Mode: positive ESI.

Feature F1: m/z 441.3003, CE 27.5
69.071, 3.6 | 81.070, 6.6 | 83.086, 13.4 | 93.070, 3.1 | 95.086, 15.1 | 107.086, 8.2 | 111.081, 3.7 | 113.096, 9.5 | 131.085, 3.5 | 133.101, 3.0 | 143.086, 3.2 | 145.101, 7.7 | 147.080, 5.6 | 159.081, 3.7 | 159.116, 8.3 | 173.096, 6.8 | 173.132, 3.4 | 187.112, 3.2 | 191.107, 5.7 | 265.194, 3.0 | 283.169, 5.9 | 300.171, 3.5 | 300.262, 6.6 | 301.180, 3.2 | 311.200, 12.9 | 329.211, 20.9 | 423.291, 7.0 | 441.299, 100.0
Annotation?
Composition C28H41O4+; not identified further.
Fragment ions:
- 69.071 C5H9+
- 81.070 C6H9+
- 83.086 C6H11+
- 93.070 C7H9+
- 95.086 C7H11+
- 107.086 C8H11+
- 111.081 C7H11O+
- 113.096 C7H13O+
- 131.085 C10H11+
- 133.101 C10H13+
- 143.086 C11H11+
- 145.101 C11H13+
- 147.080 C10H11O+
- 159.081 C11H11O+
- 159.116 C12H15+
- 173.096 C12H13O+
- 173.132 C13H17+
- 187.112 C13H15O+
- 191.107 C12H15O2+
- 265.194 C20H25+
- 283.169 C19H23O2+
- 301.180 C19H25O3+
- 311.200 C21H27O2+
- 329.211 C21H29O3+
- 423.291 C28H39O3+
- 441.299 C28H41O4+ precursor
Chance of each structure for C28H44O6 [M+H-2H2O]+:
- C=C(CC(O)C(C)(O)C1CCC2(O)C3=CC(=O)C4CC(O)C(O)CC4(C)C3CCC12C)C(C)C, p=0.06
- CC(C)C(C)C1OC1C(C)(O)C1CCC2(O)C3=CC(=O)C4CC(O)C(O)CC4(C)C3CCC12C, p=0.04
- not listed, p=0.90

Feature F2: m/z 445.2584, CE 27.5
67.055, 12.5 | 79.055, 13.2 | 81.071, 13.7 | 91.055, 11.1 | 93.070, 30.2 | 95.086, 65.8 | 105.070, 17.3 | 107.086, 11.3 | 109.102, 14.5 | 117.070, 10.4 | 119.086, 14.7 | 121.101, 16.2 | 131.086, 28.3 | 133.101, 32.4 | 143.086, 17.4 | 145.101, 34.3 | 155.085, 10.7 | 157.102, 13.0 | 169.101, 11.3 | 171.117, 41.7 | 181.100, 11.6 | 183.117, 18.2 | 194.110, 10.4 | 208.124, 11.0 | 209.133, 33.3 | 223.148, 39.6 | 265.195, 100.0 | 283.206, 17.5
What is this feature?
Composition C26H37O6+; not identified further.
Fragment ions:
- 67.055 C5H7+
- 79.055 C6H7+
- 81.071 C6H9+
- 91.055 C7H7+
- 93.070 C7H9+
- 95.086 C7H11+
- 105.070 C8H9+
- 107.086 C8H11+
- 109.102 C8H13+
- 117.070 C9H9+
- 119.086 C9H11+
- 121.101 C9H13+
- 131.086 C10H11+
- 133.101 C10H13+
- 143.086 C11H11+
- 145.101 C11H13+
- 155.085 C12H11+
- 157.102 C12H13+
- 169.101 C13H13+
- 171.117 C13H15+
- 183.117 C14H15+
- 208.124 C16H16+•
- 209.133 C16H17+
- 223.148 C17H19+
- 265.195 C20H25+
- 283.206 C20H27O+

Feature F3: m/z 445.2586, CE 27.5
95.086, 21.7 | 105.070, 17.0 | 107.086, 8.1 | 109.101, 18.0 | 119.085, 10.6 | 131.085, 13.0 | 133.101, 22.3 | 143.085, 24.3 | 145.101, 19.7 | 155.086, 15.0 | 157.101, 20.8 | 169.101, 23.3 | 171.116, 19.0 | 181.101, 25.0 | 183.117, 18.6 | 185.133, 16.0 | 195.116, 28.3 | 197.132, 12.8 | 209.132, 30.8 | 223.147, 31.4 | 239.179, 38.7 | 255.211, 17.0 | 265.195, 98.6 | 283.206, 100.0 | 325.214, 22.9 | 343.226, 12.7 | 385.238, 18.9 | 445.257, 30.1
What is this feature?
Composition C26H37O6+; not identified further.
Fragment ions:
- 95.086 C7H11+
- 105.070 C8H9+
- 107.086 C8H11+
- 109.101 C8H13+
- 119.085 C9H11+
- 131.085 C10H11+
- 133.101 C10H13+
- 143.085 C11H11+
- 145.101 C11H13+
- 155.086 C12H11+
- 157.101 C12H13+
- 169.101 C13H13+
- 171.116 C13H15+
- 181.101 C14H13+
- 183.117 C14H15+
- 185.133 C14H17+
- 195.116 C15H15+
- 197.132 C15H17+
- 209.132 C16H17+
- 223.147 C17H19+
- 239.179 C18H23+
- 255.211 C19H27+
- 265.195 C20H25+
- 283.206 C20H27O+
- 343.226 C22H31O3+
- 385.238 C24H33O4+
- 445.257 C26H37O6+ precursor

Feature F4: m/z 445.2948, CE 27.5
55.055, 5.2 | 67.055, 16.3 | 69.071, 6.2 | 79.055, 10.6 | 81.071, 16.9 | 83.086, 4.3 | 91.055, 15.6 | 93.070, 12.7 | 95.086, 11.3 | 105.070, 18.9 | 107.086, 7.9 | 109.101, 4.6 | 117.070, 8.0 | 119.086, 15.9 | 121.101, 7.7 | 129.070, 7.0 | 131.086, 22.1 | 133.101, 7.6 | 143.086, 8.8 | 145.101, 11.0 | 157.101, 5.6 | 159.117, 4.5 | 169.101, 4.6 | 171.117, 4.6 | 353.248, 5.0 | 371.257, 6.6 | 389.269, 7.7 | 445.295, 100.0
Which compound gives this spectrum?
Composition C27H41O5+; not identified further.
Fragment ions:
- 55.055 C4H7+
- 67.055 C5H7+
- 69.071 C5H9+
- 79.055 C6H7+
- 81.071 C6H9+
- 83.086 C6H11+
- 91.055 C7H7+
- 93.070 C7H9+
- 95.086 C7H11+
- 105.070 C8H9+
- 107.086 C8H11+
- 109.101 C8H13+
- 117.070 C9H9+
- 119.086 C9H11+
- 121.101 C9H13+
- 129.070 C10H9+
- 131.086 C10H11+
- 133.101 C10H13+
- 143.086 C11H11+
- 145.101 C11H13+
- 157.101 C12H13+
- 159.117 C12H15+
- 169.101 C13H13+
- 171.117 C13H15+
- 353.248 C24H33O2+
- 371.257 C24H35O3+
- 389.269 C24H37O4+
- 445.295 C27H41O5+ precursor

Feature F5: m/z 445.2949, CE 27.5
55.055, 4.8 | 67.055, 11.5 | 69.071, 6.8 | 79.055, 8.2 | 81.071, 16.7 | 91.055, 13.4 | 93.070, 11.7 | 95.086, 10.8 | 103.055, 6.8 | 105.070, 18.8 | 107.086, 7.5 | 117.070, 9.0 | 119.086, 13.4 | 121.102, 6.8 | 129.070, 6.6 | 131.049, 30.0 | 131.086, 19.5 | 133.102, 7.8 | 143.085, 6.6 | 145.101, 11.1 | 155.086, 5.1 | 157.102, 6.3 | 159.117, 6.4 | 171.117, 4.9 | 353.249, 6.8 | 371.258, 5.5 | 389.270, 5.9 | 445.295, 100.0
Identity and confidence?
Composition C27H41O5+; not identified further.
Fragment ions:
- 55.055 C4H7+
- 67.055 C5H7+
- 69.071 C5H9+
- 79.055 C6H7+
- 81.071 C6H9+
- 91.055 C7H7+
- 93.070 C7H9+
- 95.086 C7H11+
- 103.055 C8H7+
- 105.070 C8H9+
- 107.086 C8H11+
- 117.070 C9H9+
- 119.086 C9H11+
- 121.102 C9H13+
- 129.070 C10H9+
- 131.049 C9H7O+
- 131.086 C10H11+
- 133.102 C10H13+
- 143.085 C11H11+
- 145.101 C11H13+
- 155.086 C12H11+
- 157.102 C12H13+
- 159.117 C12H15+
- 171.117 C13H15+
- 371.258 C24H35O3+
- 389.270 C24H37O4+
- 445.295 C27H41O5+ precursor

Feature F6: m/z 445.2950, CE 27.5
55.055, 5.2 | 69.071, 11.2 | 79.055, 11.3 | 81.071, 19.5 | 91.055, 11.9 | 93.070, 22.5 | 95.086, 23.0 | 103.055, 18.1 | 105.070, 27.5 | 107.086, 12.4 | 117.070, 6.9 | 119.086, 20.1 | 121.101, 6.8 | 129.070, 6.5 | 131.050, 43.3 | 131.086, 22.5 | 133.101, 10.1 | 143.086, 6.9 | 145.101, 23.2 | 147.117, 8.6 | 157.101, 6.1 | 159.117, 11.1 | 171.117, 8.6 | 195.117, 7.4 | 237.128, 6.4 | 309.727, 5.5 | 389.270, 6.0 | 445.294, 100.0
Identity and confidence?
Composition C27H41O5+; not identified further.
Fragment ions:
- 55.055 C4H7+
- 69.071 C5H9+
- 79.055 C6H7+
- 81.071 C6H9+
- 91.055 C7H7+
- 93.070 C7H9+
- 95.086 C7H11+
- 103.055 C8H7+
- 105.070 C8H9+
- 107.086 C8H11+
- 117.070 C9H9+
- 119.086 C9H11+
- 121.101 C9H13+
- 129.070 C10H9+
- 131.050 C9H7O+
- 131.086 C10H11+
- 133.101 C10H13+
- 143.086 C11H11+
- 145.101 C11H13+
- 147.117 C11H15+
- 157.101 C12H13+
- 159.117 C12H15+
- 171.117 C13H15+
- 195.117 C15H15+
- 237.128 C17H17O+
- 389.270 C24H37O4+
- 445.294 C27H41O5+ precursor

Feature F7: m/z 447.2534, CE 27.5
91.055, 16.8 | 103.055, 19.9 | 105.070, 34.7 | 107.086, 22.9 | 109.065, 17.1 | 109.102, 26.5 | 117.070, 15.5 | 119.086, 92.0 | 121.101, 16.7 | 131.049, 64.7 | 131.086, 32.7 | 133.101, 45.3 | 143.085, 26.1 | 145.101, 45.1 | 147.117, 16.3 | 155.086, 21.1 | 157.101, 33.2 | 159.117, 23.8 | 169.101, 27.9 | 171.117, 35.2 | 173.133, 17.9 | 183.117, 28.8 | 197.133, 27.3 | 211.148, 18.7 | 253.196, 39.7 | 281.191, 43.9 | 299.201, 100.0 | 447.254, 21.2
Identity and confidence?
Composition C29H35O4+; not identified further.
Fragment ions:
- 91.055 C7H7+
- 103.055 C8H7+
- 105.070 C8H9+
- 107.086 C8H11+
- 109.065 C7H9O+
- 109.102 C8H13+
- 117.070 C9H9+
- 119.086 C9H11+
- 121.101 C9H13+
- 131.049 C9H7O+
- 131.086 C10H11+
- 133.101 C10H13+
- 143.085 C11H11+
- 145.101 C11H13+
- 147.117 C11H15+
- 155.086 C12H11+
- 157.101 C12H13+
- 159.117 C12H15+
- 169.101 C13H13+
- 171.117 C13H15+
- 173.133 C13H17+
- 183.117 C14H15+
- 197.133 C15H17+
- 211.148 C16H19+
- 253.196 C19H25+
- 281.191 C20H25O+
- 299.201 C20H27O2+
- 447.254 C29H35O4+ precursor

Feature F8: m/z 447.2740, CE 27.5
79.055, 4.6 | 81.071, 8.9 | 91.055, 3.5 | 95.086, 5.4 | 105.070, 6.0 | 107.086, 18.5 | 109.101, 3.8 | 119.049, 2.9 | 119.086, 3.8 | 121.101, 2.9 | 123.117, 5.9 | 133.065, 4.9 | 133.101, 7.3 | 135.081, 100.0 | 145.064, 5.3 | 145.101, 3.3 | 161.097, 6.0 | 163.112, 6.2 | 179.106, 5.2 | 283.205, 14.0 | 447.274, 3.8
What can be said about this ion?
Composition C26H39O6+; not identified further.
Fragment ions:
- 79.055 C6H7+
- 81.071 C6H9+
- 95.086 C7H11+
- 105.070 C8H9+
- 107.086 C8H11+
- 123.117 C9H15+
- 133.065 C9H9O+
- 133.101 C10H13+
- 135.081 C9H11O+
- 145.064 C10H9O+
- 161.097 C11H13O+
- 163.112 C11H15O+
- 179.106 C11H15O2+
- 283.205 C20H27O+
- 447.274 C26H39O6+ precursor

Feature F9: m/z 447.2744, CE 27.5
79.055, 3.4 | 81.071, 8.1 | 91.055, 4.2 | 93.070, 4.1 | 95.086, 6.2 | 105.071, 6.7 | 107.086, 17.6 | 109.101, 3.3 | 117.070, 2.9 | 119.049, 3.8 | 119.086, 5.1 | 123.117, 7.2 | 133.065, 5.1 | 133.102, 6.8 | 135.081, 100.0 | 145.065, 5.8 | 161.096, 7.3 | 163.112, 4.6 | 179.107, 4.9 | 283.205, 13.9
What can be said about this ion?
Composition C26H39O6+; not identified further.
Fragment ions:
- 81.071 C6H9+
- 91.055 C7H7+
- 93.070 C7H9+
- 95.086 C7H11+
- 105.071 C8H9+
- 107.086 C8H11+
- 119.086 C9H11+
- 123.117 C9H15+
- 133.065 C9H9O+
- 133.102 C10H13+
- 135.081 C9H11O+
- 145.065 C10H9O+
- 161.096 C11H13O+
- 163.112 C11H15O+
- 179.107 C11H15O2+
- 283.205 C20H27O+

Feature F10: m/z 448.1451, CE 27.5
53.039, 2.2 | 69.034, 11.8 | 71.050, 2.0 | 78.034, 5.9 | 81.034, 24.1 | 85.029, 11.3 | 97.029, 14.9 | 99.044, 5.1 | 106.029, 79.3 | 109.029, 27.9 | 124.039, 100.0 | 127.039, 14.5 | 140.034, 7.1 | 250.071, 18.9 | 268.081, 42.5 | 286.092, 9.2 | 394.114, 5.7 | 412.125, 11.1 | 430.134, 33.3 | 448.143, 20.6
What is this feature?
Composition C18H26NO12+; not identified further.
Fragment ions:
- 69.034 C4H5O+
- 78.034 C5H4N+
- 81.034 C5H5O+
- 85.029 C4H5O2+
- 97.029 C5H5O2+
- 99.044 C5H7O2+
- 106.029 C6H4NO+
- 109.029 C6H5O2+
- 124.039 C6H6NO2+
- 127.039 C6H7O3+
- 140.034 C6H6NO3+
- 250.071 C12H12NO5+
- 268.081 C12H14NO6+
- 286.092 C12H16NO7+
- 394.114 C18H20NO9+
- 412.125 C18H22NO10+
- 430.134 C18H24NO11+
- 448.143 C18H26NO12+ precursor

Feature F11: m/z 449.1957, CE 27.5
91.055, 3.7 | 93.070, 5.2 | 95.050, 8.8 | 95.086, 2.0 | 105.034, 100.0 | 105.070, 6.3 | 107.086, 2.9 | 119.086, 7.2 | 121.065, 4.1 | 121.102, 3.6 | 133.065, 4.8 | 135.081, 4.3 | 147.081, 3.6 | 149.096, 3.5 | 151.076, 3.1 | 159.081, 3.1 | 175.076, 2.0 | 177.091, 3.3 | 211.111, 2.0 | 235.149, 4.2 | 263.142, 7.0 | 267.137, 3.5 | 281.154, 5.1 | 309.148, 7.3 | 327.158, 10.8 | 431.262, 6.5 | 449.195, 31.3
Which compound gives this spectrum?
Composition C27H29O6+; not identified further.
Fragment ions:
- 93.070 C7H9+
- 95.050 C6H7O+
- 105.034 C7H5O+
- 105.070 C8H9+
- 119.086 C9H11+
- 121.065 C8H9O+
- 133.065 C9H9O+
- 135.081 C9H11O+
- 263.142 C19H19O+
- 281.154 C19H21O2+
- 309.148 C20H21O3+
- 449.195 C27H29O6+ precursor

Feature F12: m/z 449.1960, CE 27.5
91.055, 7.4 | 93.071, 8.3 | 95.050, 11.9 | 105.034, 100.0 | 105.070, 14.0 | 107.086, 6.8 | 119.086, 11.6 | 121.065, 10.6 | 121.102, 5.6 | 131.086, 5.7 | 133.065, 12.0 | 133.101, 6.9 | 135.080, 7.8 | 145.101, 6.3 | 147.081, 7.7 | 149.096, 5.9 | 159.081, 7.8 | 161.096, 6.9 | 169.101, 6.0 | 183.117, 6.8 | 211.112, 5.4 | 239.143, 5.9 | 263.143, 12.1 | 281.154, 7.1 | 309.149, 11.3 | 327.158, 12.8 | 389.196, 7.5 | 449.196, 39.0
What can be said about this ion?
Composition C27H29O6+; not identified further.
Fragment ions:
- 91.055 C7H7+
- 93.071 C7H9+
- 95.050 C6H7O+
- 105.034 C7H5O+
- 105.070 C8H9+
- 107.086 C8H11+
- 119.086 C9H11+
- 121.065 C8H9O+
- 121.102 C9H13+
- 131.086 C10H11+
- 133.065 C9H9O+
- 133.101 C10H13+
- 135.080 C9H11O+
- 145.101 C11H13+
- 147.081 C10H11O+
- 149.096 C10H13O+
- 159.081 C11H11O+
- 161.096 C11H13O+
- 169.101 C13H13+
- 183.117 C14H15+
- 211.112 C15H15O+
- 239.143 C17H19O+
- 263.143 C19H19O+
- 281.154 C19H21O2+
- 309.149 C20H21O3+
- 449.196 C27H29O6+ precursor

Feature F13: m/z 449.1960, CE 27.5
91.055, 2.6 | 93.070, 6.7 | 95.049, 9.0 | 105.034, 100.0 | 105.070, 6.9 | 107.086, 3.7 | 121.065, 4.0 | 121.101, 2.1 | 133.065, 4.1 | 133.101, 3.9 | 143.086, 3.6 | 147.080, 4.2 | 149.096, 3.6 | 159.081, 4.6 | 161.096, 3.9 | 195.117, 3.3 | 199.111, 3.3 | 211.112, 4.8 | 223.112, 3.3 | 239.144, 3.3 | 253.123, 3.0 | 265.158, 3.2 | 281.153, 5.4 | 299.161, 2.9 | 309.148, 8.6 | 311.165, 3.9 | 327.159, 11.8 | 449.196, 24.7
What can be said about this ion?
Composition C27H29O6+; not identified further.
Fragment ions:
- 93.070 C7H9+
- 95.049 C6H7O+
- 105.034 C7H5O+
- 105.070 C8H9+
- 121.065 C8H9O+
- 133.065 C9H9O+
- 147.080 C10H11O+
- 159.081 C11H11O+
- 211.112 C15H15O+
- 281.153 C19H21O2+
- 327.159 C20H23O4+
- 449.196 C27H29O6+ precursor

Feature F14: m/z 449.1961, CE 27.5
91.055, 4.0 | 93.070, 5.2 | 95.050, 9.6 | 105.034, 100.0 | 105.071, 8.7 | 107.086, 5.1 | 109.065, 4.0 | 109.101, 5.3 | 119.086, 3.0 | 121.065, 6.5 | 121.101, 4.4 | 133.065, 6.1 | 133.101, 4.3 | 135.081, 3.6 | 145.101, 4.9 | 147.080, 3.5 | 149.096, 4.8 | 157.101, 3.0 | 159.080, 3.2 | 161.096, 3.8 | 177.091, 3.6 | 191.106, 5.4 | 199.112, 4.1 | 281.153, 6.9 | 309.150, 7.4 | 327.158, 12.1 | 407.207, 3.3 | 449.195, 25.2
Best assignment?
Composition C27H29O6+; not identified further.
Fragment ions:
- 91.055 C7H7+
- 93.070 C7H9+
- 95.050 C6H7O+
- 105.034 C7H5O+
- 105.071 C8H9+
- 107.086 C8H11+
- 109.065 C7H9O+
- 109.101 C8H13+
- 121.065 C8H9O+
- 121.101 C9H13+
- 133.065 C9H9O+
- 133.101 C10H13+
- 145.101 C11H13+
- 149.096 C10H13O+
- 191.106 C12H15O2+
- 199.112 C14H15O+
- 309.150 C20H21O3+
- 327.158 C20H23O4+
- 449.195 C27H29O6+ precursor

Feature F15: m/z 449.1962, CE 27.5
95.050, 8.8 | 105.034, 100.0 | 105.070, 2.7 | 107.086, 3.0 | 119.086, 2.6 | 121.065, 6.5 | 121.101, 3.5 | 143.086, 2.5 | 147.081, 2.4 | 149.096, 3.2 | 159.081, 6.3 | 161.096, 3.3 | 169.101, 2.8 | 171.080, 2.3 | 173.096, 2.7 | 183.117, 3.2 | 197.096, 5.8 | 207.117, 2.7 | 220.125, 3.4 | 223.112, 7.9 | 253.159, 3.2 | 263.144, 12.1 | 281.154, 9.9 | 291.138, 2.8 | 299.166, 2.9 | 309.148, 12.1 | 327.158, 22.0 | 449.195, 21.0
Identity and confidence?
Composition C27H29O6+; not identified further.
Fragment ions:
- 95.050 C6H7O+
- 105.034 C7H5O+
- 121.065 C8H9O+
- 159.081 C11H11O+
- 197.096 C14H13O+
- 223.112 C16H15O+
- 263.144 C19H19O+
- 281.154 C19H21O2+
- 449.195 C27H29O6+ precursor

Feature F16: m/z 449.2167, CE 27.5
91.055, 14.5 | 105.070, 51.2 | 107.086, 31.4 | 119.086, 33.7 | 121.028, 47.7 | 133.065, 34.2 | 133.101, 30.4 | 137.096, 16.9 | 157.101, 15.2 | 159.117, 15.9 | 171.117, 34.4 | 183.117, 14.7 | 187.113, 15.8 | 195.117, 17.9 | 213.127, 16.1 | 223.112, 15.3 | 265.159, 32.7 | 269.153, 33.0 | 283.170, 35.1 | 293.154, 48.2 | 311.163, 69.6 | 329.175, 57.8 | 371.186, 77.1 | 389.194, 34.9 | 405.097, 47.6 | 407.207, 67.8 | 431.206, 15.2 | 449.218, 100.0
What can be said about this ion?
Composition C24H33O8+; not identified further.
Fragment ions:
- 91.055 C7H7+
- 105.070 C8H9+
- 107.086 C8H11+
- 119.086 C9H11+
- 121.028 C7H5O2+
- 133.065 C9H9O+
- 133.101 C10H13+
- 137.096 C9H13O+
- 157.101 C12H13+
- 159.117 C12H15+
- 171.117 C13H15+
- 183.117 C14H15+
- 187.113 C13H15O+
- 195.117 C15H15+
- 213.127 C15H17O+
- 223.112 C16H15O+
- 265.159 C19H21O+
- 269.153 C18H21O2+
- 283.170 C19H23O2+
- 311.163 C20H23O3+
- 329.175 C20H25O4+
- 371.186 C22H27O5+
- 407.207 C22H31O7+
- 431.206 C24H31O7+
- 449.218 C24H33O8+ precursor

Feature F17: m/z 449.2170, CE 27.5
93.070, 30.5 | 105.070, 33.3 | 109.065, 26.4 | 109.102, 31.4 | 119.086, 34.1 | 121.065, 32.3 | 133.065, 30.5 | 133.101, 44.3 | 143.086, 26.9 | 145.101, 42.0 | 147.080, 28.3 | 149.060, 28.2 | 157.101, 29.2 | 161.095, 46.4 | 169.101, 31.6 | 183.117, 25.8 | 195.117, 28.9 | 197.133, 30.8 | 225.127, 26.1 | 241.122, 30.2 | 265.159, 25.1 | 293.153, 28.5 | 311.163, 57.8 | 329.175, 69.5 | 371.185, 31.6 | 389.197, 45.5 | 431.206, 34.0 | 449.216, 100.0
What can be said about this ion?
Composition C24H33O8+; not identified further.
Fragment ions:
- 93.070 C7H9+
- 105.070 C8H9+
- 109.065 C7H9O+
- 109.102 C8H13+
- 119.086 C9H11+
- 121.065 C8H9O+
- 133.065 C9H9O+
- 133.101 C10H13+
- 143.086 C11H11+
- 145.101 C11H13+
- 147.080 C10H11O+
- 149.060 C9H9O2+
- 157.101 C12H13+
- 161.095 C11H13O+
- 169.101 C13H13+
- 183.117 C14H15+
- 195.117 C15H15+
- 197.133 C15H17+
- 225.127 C16H17O+
- 241.122 C16H17O2+
- 265.159 C19H21O+
- 329.175 C20H25O4+
- 371.185 C22H27O5+
- 389.197 C22H29O6+
- 431.206 C24H31O7+
- 449.216 C24H33O8+ precursor

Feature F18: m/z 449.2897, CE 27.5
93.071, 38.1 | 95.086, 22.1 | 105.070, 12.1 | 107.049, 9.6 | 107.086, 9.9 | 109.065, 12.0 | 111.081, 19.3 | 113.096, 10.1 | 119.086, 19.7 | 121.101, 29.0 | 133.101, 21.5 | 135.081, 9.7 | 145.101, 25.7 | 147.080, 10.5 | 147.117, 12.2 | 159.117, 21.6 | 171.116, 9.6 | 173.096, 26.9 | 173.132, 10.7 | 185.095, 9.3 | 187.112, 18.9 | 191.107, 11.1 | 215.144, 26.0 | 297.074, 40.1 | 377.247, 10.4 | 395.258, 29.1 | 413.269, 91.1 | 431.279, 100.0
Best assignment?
Composition C26H41O6+; not identified further.
Fragment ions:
- 93.071 C7H9+
- 95.086 C7H11+
- 105.070 C8H9+
- 107.049 C7H7O+
- 107.086 C8H11+
- 109.065 C7H9O+
- 111.081 C7H11O+
- 113.096 C7H13O+
- 119.086 C9H11+
- 121.101 C9H13+
- 133.101 C10H13+
- 135.081 C9H11O+
- 145.101 C11H13+
- 147.080 C10H11O+
- 147.117 C11H15+
- 159.117 C12H15+
- 171.116 C13H15+
- 173.096 C12H13O+
- 173.132 C13H17+
- 185.095 C13H13O+
- 187.112 C13H15O+
- 191.107 C12H15O2+
- 215.144 C15H19O+
- 377.247 C26H33O2+
- 395.258 C26H35O3+
- 413.269 C26H37O4+
- 431.279 C26H39O5+

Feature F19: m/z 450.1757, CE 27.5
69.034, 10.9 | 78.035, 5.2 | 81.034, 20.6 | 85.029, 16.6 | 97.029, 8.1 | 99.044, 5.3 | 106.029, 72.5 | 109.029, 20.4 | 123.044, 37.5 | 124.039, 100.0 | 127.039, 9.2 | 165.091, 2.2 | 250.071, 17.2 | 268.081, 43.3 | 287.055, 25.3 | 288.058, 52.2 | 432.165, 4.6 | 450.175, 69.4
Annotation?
Ion C22H28NO9+, likely [M+H]+ of C22H27NO9; structure open.
Fragment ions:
- 69.034 C4H5O+
- 78.035 C5H4N+
- 81.034 C5H5O+
- 85.029 C4H5O2+
- 97.029 C5H5O2+
- 99.044 C5H7O2+
- 106.029 C6H4NO+
- 109.029 C6H5O2+
- 123.044 C7H7O2+
- 124.039 C6H6NO2+
- 127.039 C6H7O3+
- 250.071 C12H12NO5+
- 268.081 C12H14NO6+
- 287.055 C15H11O6+
- 432.165 C22H26NO8+
- 450.175 C22H28NO9+ precursor

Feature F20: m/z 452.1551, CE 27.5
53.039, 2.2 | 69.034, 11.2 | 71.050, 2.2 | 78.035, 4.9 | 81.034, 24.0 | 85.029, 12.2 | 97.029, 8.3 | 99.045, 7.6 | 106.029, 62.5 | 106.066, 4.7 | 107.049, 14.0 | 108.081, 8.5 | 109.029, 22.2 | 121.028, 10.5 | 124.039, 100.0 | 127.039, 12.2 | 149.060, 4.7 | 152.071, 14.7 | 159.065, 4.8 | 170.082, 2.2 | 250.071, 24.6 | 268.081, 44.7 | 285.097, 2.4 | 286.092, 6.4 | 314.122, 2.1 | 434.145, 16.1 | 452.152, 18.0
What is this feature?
Composition C21H26NO10+; not identified further. Likely class: Organooxygen compounds.
Fragment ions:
- 69.034 C4H5O+
- 78.035 C5H4N+
- 81.034 C5H5O+
- 85.029 C4H5O2+
- 97.029 C5H5O2+
- 99.045 C5H7O2+
- 106.029 C6H4NO+
- 106.066 C7H8N+
- 107.049 C7H7O+
- 108.081 C7H10N+
- 109.029 C6H5O2+
- 121.028 C7H5O2+
- 124.039 C6H6NO2+
- 127.039 C6H7O3+
- 149.060 C9H9O2+
- 152.071 C8H10NO2+
- 159.065 C7H11O4+
- 250.071 C12H12NO5+
- 268.081 C12H14NO6+
- 286.092 C12H16NO7+
- 434.145 C21H24NO9+
- 452.152 C21H26NO10+ precursor

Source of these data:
Species named by the depositors: Taxus wallichiana var. chinensis
Instrument: Q Exactive
Data set: Reference metabolome of Taxus wallichiana var. chinensis, several tissues, redundant spectra removed
